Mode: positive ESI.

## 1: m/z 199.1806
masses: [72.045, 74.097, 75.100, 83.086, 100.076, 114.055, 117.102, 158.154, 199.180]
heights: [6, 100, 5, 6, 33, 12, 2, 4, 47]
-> Ion C11H23N2O+, likely [M+H]+ of C11H22N2O; structure open. Estimated probability 0.94. tR 32.0 min.
Fragment ions: 72.045 C3H6NO+ | 74.097 C4H12N+ | 83.086 C6H11+ | 100.076 C5H10NO+ (C6H13N lost) | 158.154 C9H20NO+ (C2H3N lost) | 199.180 C11H23N2O+ precursor
Possible structures for C11H22N2O [M+H]+ (probability): 3-cyclohexyl-1,1-diethylurea, CCN(CC)C(=O)NC1CCCCC1: 20% | none of these: 80%

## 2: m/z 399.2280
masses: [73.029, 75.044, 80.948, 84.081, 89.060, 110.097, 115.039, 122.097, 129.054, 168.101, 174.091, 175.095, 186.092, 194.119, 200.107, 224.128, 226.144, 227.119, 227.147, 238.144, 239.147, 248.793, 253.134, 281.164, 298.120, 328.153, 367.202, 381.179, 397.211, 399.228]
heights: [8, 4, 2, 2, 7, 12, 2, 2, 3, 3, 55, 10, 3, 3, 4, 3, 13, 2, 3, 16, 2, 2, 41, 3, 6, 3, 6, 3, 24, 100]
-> [M+H]+ of C23H30N2O4. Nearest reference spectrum Mitragynine, CCC1CN2CCc3c([nH]c4cccc(OC)c34)C2CC1C(=COC)C(=O)OC; the fit is partial, so an isomer is as likely. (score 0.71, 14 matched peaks). tR 32.1 min.
Fragment ions: 110.097 C7H12N+ | 129.054 C6H9O3+ | 168.101 C9H14NO2+ | 174.091 C11H12NO+ | 186.092 C12H12NO+ | 194.119 C11H16NO2+ | 200.107 C13H14NO+ | 226.144 C12H20NO3+ | 238.144 C13H20NO3+ | 328.153 C19H22NO4+ (C4H9N lost) | 367.202 C22H27N2O3+ (CH4O lost) | 399.228 C23H31N2O4+ precursor

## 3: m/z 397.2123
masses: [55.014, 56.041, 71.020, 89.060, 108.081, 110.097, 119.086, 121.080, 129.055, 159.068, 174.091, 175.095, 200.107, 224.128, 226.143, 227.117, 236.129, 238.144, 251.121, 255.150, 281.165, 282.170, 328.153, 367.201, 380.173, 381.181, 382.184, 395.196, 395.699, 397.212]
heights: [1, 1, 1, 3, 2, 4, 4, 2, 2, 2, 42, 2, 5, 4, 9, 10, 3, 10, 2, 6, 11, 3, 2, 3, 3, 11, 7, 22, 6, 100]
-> Ion C23H29N2O4+, likely [M+H]+ of C23H28N2O4; structure open. Estimated probability 0.95. tR 32.1 min.
Fragment ions: 108.081 C7H10N+ | 110.097 C7H12N+ | 119.086 C9H11+ | 129.055 C6H9O3+ | 174.091 C11H12NO+ | 200.107 C13H14NO+ | 224.128 C12H18NO3+ | 226.143 C12H20NO3+ | 227.117 C14H15N2O+ | 236.129 C13H18NO3+ | 238.144 C13H20NO3+ | 255.150 C16H19N2O+ | 281.165 C18H21N2O+ | 328.153 C19H22NO4+ (C4H7N lost) | 367.201 C22H27N2O3+ (CH2O lost) | 381.181 C22H25N2O4+ (CH4 lost) | 397.212 C23H29N2O4+ precursor
Possible structures (probability): Paynantheine, C=CC1CN2CCc3c([nH]c4cccc(OC)c34)C2CC1C(=COC)C(=O)OC as [M+H]+: 8% | 7-Hydroxymitragynine, CCC1CN2CCC3(O)C(=Nc4cccc(OC)c43)C2CC1C(=COC)C(=O)OC as [M+H-H2O]+: 8% | none of these: 84%

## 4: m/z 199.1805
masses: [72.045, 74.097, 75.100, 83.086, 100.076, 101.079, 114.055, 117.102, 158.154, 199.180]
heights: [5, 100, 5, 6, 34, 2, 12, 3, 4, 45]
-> Ion C11H23N2O+, likely [M+H]+ of C11H22N2O; structure open. Likely class: Organic carbonic acids and derivatives. Estimated probability 0.95. tR 32.1 min.
Fragment ions: 72.045 C3H6NO+ | 74.097 C4H12N+ | 83.086 C6H11+ | 100.076 C5H10NO+ (C6H13N lost) | 199.180 C11H23N2O+ precursor
Possible structures for C11H22N2O [M+H]+ (probability): 3-cyclohexyl-1,1-diethylurea, CCN(CC)C(=O)NC1CCCCC1: 20% | none of these: 80%

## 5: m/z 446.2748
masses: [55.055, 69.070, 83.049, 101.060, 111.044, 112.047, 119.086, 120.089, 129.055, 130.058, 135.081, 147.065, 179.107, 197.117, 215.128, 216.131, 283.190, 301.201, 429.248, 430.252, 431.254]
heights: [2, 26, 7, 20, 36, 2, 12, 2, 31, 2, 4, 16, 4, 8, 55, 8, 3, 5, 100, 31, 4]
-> Composition C22H40NO8+; not identified further. Estimated probability 1.00. tR 32.1 min.
Fragment ions: 69.070 C5H9+ | 83.049 C5H7O+ | 101.060 C5H9O2+ | 111.044 C6H7O2+ | 119.086 C9H11+ | 129.055 C6H9O3+ | 147.065 C6H11O4+ | 179.107 C11H15O2+ | 197.117 C11H17O3+ | 215.128 C11H19O4+ | 301.201 C16H29O5+ | 429.248 C22H37O8+ (NH3 lost)

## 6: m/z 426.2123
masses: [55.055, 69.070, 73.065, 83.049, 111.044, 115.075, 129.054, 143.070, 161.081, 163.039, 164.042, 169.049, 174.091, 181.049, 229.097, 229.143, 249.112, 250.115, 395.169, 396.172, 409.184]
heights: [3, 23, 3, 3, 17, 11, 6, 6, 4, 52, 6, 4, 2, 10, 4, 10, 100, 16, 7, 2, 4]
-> Ion C21H32NO8+, likely [M+NH4]+ of C21H28O8; structure open. Estimated probability 0.97. tR 32.1 min.
Fragment ions: 69.070 C5H9+ | 111.044 C6H7O2+ | 115.075 C6H11O2+ | 129.054 C6H9O3+ | 143.070 C7H11O3+ | 161.081 C7H13O4+ | 163.039 C9H7O3+ | 169.049 C8H9O4+ | 181.049 C9H9O4+ | 229.143 C12H21O4+ | 249.112 C14H17O4+ | 395.169 C20H27O8+ (CH5N lost) | 409.184 C21H29O8+ (NH3 lost)

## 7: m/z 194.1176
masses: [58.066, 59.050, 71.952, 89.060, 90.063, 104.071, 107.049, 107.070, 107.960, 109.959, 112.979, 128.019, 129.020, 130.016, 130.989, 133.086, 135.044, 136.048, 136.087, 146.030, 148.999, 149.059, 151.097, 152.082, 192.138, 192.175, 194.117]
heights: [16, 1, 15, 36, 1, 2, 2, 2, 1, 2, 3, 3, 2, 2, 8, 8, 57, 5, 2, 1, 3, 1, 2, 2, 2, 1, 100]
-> Composition C11H16NO2+; not identified further. Estimated probability 1.00. tR 32.1 min.
Fragment ions: 58.066 C3H8N+ | 107.049 C7H7O+ (C4H9NO lost) | 135.044 C8H7O2+ (C3H9N lost) | 194.117 C11H16NO2+ precursor
Possible structures for C11H16NO2 [M]+ (probability): (4-carboxyphenyl)methyl-trimethylazanium, C[N+](C)(C)Cc1ccc(C(=O)O)cc1: 23% | none of these: 77%

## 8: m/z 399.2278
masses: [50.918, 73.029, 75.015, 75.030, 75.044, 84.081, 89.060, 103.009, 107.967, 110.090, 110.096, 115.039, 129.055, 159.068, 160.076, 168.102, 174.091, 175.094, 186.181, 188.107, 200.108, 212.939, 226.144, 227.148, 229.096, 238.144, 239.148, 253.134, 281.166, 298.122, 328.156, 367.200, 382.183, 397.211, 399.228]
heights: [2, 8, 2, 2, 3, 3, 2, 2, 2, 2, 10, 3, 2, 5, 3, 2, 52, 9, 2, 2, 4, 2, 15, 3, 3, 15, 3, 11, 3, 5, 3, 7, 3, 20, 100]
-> Formula C23H30N2O4, ion [M+H]+. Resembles Mitragynine (CCC1CN2CCc3c([nH]c4cccc(OC)c34)C2CC1C(=COC)C(=O)OC) but not peak for peak; possibly an isomer. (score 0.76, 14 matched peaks). tR 32.1 min.
Fragment ions: 110.096 C7H12N+ | 129.055 C6H9O3+ | 160.076 C10H10NO+ | 168.102 C9H14NO2+ | 174.091 C11H12NO+ | 200.108 C13H14NO+ | 226.144 C12H20NO3+ | 238.144 C13H20NO3+ | 328.156 C19H22NO4+ (C4H9N lost) | 367.200 C22H27N2O3+ (CH4O lost) | 399.228 C23H31N2O4+ precursor

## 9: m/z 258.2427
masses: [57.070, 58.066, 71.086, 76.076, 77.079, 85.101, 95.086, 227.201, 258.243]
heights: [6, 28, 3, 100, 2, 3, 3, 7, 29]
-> Ion C15H32NO2+, likely [M+H]+ of C15H31NO2; structure open. Estimated probability 0.99. tR 32.1 min.
Fragment ions: 57.070 C4H9+ | 58.066 C3H8N+ | 76.076 C3H10NO+ | 227.201 C14H27O2+ (CH5N lost) | 258.243 C15H32NO2+ precursor
Possible structures for C15H31NO2 [M+H]+ (probability): Lauric isopropanolamide, CCCCCCCCCCCC(=O)NCC(C)O: 30% | N-(3-hydroxypropyl)dodecanamide, CCCCCCCCCCCC(=O)NCCCO: 3% | none of these: 67%

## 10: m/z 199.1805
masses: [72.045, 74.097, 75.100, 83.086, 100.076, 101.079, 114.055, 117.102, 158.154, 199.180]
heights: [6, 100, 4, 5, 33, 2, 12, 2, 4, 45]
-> Ion C11H23N2O+, likely [M+H]+ of C11H22N2O; structure open. Estimated probability 0.95. tR 32.2 min.
Fragment ions: 72.045 C3H6NO+ | 74.097 C4H12N+ | 83.086 C6H11+ | 100.076 C5H10NO+ (C6H13N lost) | 158.154 C9H20NO+ (C2H3N lost) | 199.180 C11H23N2O+ precursor
Possible structures for C11H22N2O [M+H]+ (probability): 3-cyclohexyl-1,1-diethylurea, CCN(CC)C(=O)NC1CCCCC1: 20% | none of these: 80%

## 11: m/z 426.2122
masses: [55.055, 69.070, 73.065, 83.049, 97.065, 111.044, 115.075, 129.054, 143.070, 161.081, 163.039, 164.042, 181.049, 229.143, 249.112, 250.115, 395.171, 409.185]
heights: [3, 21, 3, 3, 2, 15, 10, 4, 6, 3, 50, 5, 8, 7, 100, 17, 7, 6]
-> Ion C21H32NO8+, likely [M+NH4]+ of C21H28O8; structure open. Estimated probability 0.97. tR 32.2 min.
Fragment ions: 69.070 C5H9+ | 111.044 C6H7O2+ | 115.075 C6H11O2+ | 143.070 C7H11O3+ | 163.039 C9H7O3+ | 181.049 C9H9O4+ | 229.143 C12H21O4+ | 249.112 C14H17O4+ | 395.171 C20H27O8+ (CH5N lost) | 409.185 C21H29O8+ (NH3 lost)

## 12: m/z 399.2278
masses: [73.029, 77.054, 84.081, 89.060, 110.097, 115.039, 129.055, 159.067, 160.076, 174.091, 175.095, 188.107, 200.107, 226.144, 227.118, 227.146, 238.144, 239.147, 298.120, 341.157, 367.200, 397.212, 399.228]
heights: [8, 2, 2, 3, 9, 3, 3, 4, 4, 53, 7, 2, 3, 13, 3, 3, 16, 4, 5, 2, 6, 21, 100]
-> C23H30N2O4, [M+H]+: Mitragynine or an isomer (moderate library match). CCC1CN2CCc3c([nH]c4cccc(OC)c34)C2CC1C(=COC)C(=O)OC. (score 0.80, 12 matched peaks). tR 32.2 min.
Fragment ions: 110.097 C7H12N+ | 129.055 C6H9O3+ | 160.076 C10H10NO+ | 174.091 C11H12NO+ | 200.107 C13H14NO+ | 226.144 C12H20NO3+ | 238.144 C13H20NO3+ | 367.200 C22H27N2O3+ (CH4O lost) | 399.228 C23H31N2O4+ precursor

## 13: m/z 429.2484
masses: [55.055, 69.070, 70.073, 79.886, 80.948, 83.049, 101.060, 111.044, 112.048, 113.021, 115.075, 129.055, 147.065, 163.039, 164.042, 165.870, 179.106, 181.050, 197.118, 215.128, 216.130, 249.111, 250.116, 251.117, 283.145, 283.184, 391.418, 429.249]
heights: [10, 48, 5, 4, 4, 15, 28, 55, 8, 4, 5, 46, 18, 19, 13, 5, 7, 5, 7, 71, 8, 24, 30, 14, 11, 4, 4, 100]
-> Composition C22H37O8+; not identified further. Estimated probability 0.99. tR 32.2 min.
Fragment ions: 55.055 C4H7+ | 69.070 C5H9+ | 83.049 C5H7O+ | 101.060 C5H9O2+ | 111.044 C6H7O2+ | 115.075 C6H11O2+ | 129.055 C6H9O3+ | 147.065 C6H11O4+ | 163.039 C9H7O3+ | 179.106 C11H15O2+ | 181.050 C9H9O4+ | 197.118 C11H17O3+ | 215.128 C11H19O4+ | 429.249 C22H37O8+ precursor

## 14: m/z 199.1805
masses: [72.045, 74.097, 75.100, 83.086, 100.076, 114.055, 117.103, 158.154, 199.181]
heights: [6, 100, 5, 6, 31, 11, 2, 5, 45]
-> Ion C11H23N2O+, likely [M+H]+ of C11H22N2O; structure open. Likely class: Organic carbonic acids and derivatives. Estimated probability 0.94. tR 32.2 min.
Fragment ions: 72.045 C3H6NO+ | 74.097 C4H12N+ | 83.086 C6H11+ | 100.076 C5H10NO+ (C6H13N lost) | 158.154 C9H20NO+ (C2H3N lost) | 199.181 C11H23N2O+ precursor
Possible structures for C11H22N2O [M+H]+ (probability): 3-cyclohexyl-1,1-diethylurea, CCN(CC)C(=O)NC1CCCCC1: 20% | none of these: 80%

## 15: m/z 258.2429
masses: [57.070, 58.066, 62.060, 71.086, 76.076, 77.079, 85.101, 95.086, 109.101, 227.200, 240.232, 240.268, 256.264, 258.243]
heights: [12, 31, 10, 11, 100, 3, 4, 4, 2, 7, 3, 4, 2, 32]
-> Ion C15H32NO2+, likely [M+H]+ of C15H31NO2; structure open. Likely class: Fatty Acyls. Estimated probability 0.98. tR 32.3 min.
Fragment ions: 57.070 C4H9+ | 58.066 C3H8N+ | 62.060 C2H8NO+ | 71.086 C5H11+ | 76.076 C3H10NO+ | 85.101 C6H13+ | 227.200 C14H27O2+ (CH5N lost) | 258.243 C15H32NO2+ precursor
Possible structures for C15H31NO2 [M+H]+ (probability): Lauric isopropanolamide, CCCCCCCCCCCC(=O)NCC(C)O: 30% | N-(3-hydroxypropyl)dodecanamide, CCCCCCCCCCCC(=O)NCCCO: 3% | none of these: 67%

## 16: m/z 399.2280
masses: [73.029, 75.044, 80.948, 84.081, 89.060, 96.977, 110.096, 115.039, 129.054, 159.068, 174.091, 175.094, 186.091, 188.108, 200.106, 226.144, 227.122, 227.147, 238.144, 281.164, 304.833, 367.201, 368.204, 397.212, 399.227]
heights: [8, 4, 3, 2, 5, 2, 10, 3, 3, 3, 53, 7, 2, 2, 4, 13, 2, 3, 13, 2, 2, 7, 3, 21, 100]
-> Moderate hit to Mitragynine, CCC1CN2CCc3c([nH]c4cccc(OC)c34)C2CC1C(=COC)C(=O)OC; C23H30N2O4 as [M+H]+. The formula is firmer than the structure. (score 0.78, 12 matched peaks). tR 32.3 min.
Fragment ions: 110.096 C7H12N+ | 129.054 C6H9O3+ | 174.091 C11H12NO+ | 186.091 C12H12NO+ | 200.106 C13H14NO+ | 226.144 C12H20NO3+ | 238.144 C13H20NO3+ | 367.201 C22H27N2O3+ (CH4O lost) | 399.227 C23H31N2O4+ precursor

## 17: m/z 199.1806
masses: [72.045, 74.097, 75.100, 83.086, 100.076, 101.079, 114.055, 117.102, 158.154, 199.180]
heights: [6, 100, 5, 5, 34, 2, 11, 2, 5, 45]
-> Ion C11H23N2O+, likely [M+H]+ of C11H22N2O; structure open. Likely class: Organic carbonic acids and derivatives. Estimated probability 0.95. tR 32.3 min.
Fragment ions: 72.045 C3H6NO+ | 74.097 C4H12N+ | 83.086 C6H11+ | 100.076 C5H10NO+ (C6H13N lost) | 158.154 C9H20NO+ (C2H3N lost) | 199.180 C11H23N2O+ precursor
Possible structures for C11H22N2O [M+H]+ (probability): 3-cyclohexyl-1,1-diethylurea, CCN(CC)C(=O)NC1CCCCC1: 20% | none of these: 80%

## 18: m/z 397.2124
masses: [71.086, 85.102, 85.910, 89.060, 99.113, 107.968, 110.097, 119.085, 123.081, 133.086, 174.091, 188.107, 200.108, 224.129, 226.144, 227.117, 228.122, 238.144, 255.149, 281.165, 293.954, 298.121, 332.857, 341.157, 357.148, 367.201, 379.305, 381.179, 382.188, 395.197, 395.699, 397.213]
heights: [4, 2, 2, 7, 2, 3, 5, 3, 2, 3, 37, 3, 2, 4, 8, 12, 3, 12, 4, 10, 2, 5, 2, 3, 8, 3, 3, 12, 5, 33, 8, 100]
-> Ion C23H29N2O4+, likely [M+H]+ of C23H28N2O4; structure open. Estimated probability 0.95. tR 32.3 min.
Fragment ions: 71.086 C5H11+ | 85.102 C6H13+ | 110.097 C7H12N+ | 119.085 C9H11+ | 123.081 C8H11O+ | 174.091 C11H12NO+ | 188.107 C12H14NO+ | 200.108 C13H14NO+ | 224.129 C12H18NO3+ | 226.144 C12H20NO3+ | 227.117 C14H15N2O+ | 238.144 C13H20NO3+ | 255.149 C16H19N2O+ | 281.165 C18H21N2O+ | 298.121 C21H16NO+ (C2H13NO3 lost) | 367.201 C22H27N2O3+ (CH2O lost) | 381.179 C22H25N2O4+ (CH4 lost) | 382.188 C22H26N2O4+• | 397.213 C23H29N2O4+ precursor
Possible structures (probability): Paynantheine, C=CC1CN2CCc3c([nH]c4cccc(OC)c34)C2CC1C(=COC)C(=O)OC as [M+H]+: 8% | 7-Hydroxymitragynine, CCC1CN2CCC3(O)C(=Nc4cccc(OC)c43)C2CC1C(=COC)C(=O)OC as [M+H-H2O]+: 8% | none of these: 84%

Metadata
Source: Mitragyna speciosa
Acquired on: Q Exactive Plus
Run details: material: leaf; method: positive mode, Q Exactive Plus; strain: red vein
Project: Mitragyna speciosa alkaloid fraction from MeOH crude extract
